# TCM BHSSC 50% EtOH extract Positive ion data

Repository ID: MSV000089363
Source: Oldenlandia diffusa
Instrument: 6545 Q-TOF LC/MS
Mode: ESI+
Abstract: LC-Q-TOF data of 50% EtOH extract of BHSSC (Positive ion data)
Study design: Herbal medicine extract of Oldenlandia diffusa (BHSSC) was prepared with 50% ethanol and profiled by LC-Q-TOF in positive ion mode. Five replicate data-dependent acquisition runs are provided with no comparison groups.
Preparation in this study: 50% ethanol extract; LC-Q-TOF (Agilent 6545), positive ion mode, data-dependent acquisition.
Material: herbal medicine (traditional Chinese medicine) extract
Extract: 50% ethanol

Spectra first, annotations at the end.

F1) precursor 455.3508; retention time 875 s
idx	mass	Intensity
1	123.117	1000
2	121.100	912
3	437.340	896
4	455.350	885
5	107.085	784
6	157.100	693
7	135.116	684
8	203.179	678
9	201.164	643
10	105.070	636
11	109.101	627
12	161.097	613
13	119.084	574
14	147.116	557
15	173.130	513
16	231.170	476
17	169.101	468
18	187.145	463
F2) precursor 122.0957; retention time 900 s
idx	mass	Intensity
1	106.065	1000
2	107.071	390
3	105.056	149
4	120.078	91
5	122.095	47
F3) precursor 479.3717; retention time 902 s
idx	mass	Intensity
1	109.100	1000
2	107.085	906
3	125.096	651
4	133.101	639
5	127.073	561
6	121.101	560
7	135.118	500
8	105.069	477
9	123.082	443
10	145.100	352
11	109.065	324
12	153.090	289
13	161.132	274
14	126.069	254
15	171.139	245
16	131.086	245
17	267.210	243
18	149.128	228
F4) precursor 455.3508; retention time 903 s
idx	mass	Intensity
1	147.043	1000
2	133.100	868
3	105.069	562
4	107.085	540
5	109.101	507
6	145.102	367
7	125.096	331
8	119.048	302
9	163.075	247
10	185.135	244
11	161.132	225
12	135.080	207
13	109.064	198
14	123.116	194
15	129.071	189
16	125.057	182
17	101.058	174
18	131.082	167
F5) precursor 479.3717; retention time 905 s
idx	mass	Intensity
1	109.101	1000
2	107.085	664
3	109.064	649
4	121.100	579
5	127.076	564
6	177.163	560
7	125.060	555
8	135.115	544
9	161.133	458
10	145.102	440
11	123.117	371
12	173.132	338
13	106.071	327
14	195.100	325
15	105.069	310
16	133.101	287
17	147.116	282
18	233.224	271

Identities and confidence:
F1 (455.3508): Ion formula C30H47O3+; adduct and structure open.
Peak formulas, by exact mass: 455.350: C30H47O3+ (precursor) | 437.340: C30H45O2+ loss of H2O | 203.179: C15H23+ | 169.101: C13H13+ | 157.100: C12H13+ | 147.116: C11H15+ | 135.116: C10H15+ | 123.117: C9H15+ | 119.084: C9H11+ | 109.101: C8H13+ | 107.085: C8H11+ | 105.070: C8H9+
F2 (122.0957): C8H12N+; most likely C8H11N as [M+H]+. No structure assigned.
Possible structures for C8H11N [M+H]+ (probability): 2,4,6-Trimethylpyridine, Cc1cc(C)nc(C)c1 7% | N,N-Dimethylaniline, CN(C)c1ccccc1 6% | none of these 87%
Peak formulas, by exact mass: 122.095: C8H12N+ (precursor) | 106.065: C7H8N+ loss of CH4
F3 (479.3717): Ion formula C29H51O5+; adduct and structure open.
Peak formulas, by exact mass: 161.132: C12H17+ | 153.090: C9H13O2+ | 145.100: C11H13+ | 131.086: C10H11+ | 125.096: C8H13O+ | 109.100: C8H13+ | 109.065: C7H9O+ | 107.085: C8H11+ | 105.069: C8H9+
F4 (455.3508): Ion formula C30H47O3+; adduct and structure open.
Peak formulas, by exact mass: 163.075: C10H11O2+ | 161.132: C12H17+ | 147.043: C9H7O2+ | 135.080: C9H11O+ | 125.096: C8H13O+ | 123.116: C9H15+ | 119.048: C8H7O+ | 109.101: C8H13+ | 109.064: C7H9O+ | 107.085: C8H11+ | 105.069: C8H9+
F5 (479.3717): Ion formula C29H51O5+; adduct and structure open.
Peak formulas, by exact mass: 195.100: C11H15O3+ | 177.163: C13H21+ | 173.132: C13H17+ | 147.116: C11H15+ | 125.060: C7H9O2+ | 123.117: C9H15+ | 109.101: C8H13+ | 109.064: C7H9O+ | 107.085: C8H11+ | 105.069: C8H9+
